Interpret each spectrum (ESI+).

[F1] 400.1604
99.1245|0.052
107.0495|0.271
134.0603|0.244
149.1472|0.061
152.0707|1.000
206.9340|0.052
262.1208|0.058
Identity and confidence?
The ion is C18H26NO9+. Eluted at 125 s.
Peaks:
- m/z 107.0495 C7H7O+
- m/z 134.0603 C8H8NO+
- m/z 152.0707 C8H10NO2+

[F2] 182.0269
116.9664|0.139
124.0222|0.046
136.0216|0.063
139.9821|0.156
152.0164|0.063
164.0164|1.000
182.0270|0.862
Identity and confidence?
Likely formula C8H7NO2S ([M+H]+, ion C8H8NO2S+). Eluted at 116 s.
Peaks:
- m/z 124.0222 C6H6NS+ loss of C2H2O2
- m/z 136.0216 C7H6NS+ loss of CH2O2
- m/z 152.0164 C7H6NOS+ loss of CH2O
- m/z 164.0164 C8H6NOS+ loss of H2O
- m/z 182.0270 precursor
Candidates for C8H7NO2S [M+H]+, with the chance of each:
- OCc1ccc(-c2nccs2)o1 (in silico): 21%
- other: 79%

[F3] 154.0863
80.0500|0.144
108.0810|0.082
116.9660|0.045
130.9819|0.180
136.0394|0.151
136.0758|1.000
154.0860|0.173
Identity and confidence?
Likely formula C8H11NO2 ([M+H]+, ion C8H12NO2+). Eluted at 92 s.
Peaks:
- m/z 80.0500 C5H6N+ loss of C3H6O2
- m/z 108.0810 C7H10N+ loss of CH2O2
- m/z 136.0758 C8H10NO+ loss of H2O
- m/z 154.0860 precursor
Candidates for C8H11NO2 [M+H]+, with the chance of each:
- 1-[5-(hydroxymethyl)-1H-pyrrol-2-yl]propan-1-one, CCC(=O)c1ccc(CO)[nH]1: 7%
- 4-(1H-pyrrol-2-yl)butanoic acid, O=C(O)CCCc1ccc[nH]1: 4%
- other: 89%

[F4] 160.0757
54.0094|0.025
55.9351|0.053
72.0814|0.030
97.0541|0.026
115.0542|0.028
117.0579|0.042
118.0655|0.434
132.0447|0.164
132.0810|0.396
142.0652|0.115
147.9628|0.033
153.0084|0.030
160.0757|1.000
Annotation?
The ion is C10H10NO+. Eluted at 107 s.
Peaks:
- m/z 115.0542 C9H7+ loss of CH3NO
- m/z 118.0655 C8H8N+ loss of C2H2O
- m/z 132.0447 C8H6NO+ loss of C2H4
- m/z 132.0810 C9H10N+ loss of CO
- m/z 142.0652 C10H8N+ loss of H2O
- m/z 160.0757 precursor

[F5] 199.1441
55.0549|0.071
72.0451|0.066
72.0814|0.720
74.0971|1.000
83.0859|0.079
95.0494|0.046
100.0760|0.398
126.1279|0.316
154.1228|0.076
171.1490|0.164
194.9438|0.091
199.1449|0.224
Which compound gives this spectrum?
The ion is C10H19N2O2+. Eluted at 108 s.
Peaks:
- m/z 55.0549 C4H7+
- m/z 72.0451 C3H6NO+
- m/z 72.0814 C4H10N+
- m/z 74.0971 C4H12N+
- m/z 83.0859 C6H11+
- m/z 95.0494 C6H7O+
- m/z 100.0760 C5H10NO+ loss of C5H9NO
- m/z 126.1279 C8H16N+ loss of C2H3NO2
- m/z 154.1228 C9H16NO+ loss of CH3NO
- m/z 171.1490 C9H19N2O+ loss of CO
- m/z 199.1449 precursor
Candidates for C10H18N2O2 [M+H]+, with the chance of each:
- 3,6-Diisopropylpiperazine-2,5-dione, CC(C)C1NC(=O)C(C(C)C)NC1=O: 16%
- other: 84%

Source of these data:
Organisms in the study include: Botrytis cinerea, Bacillus subtilis
Mass spectrometer: Q Exactive HF
Method: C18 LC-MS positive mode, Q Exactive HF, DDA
Study: Botrytis-Bacillus - Interaction
MassIVE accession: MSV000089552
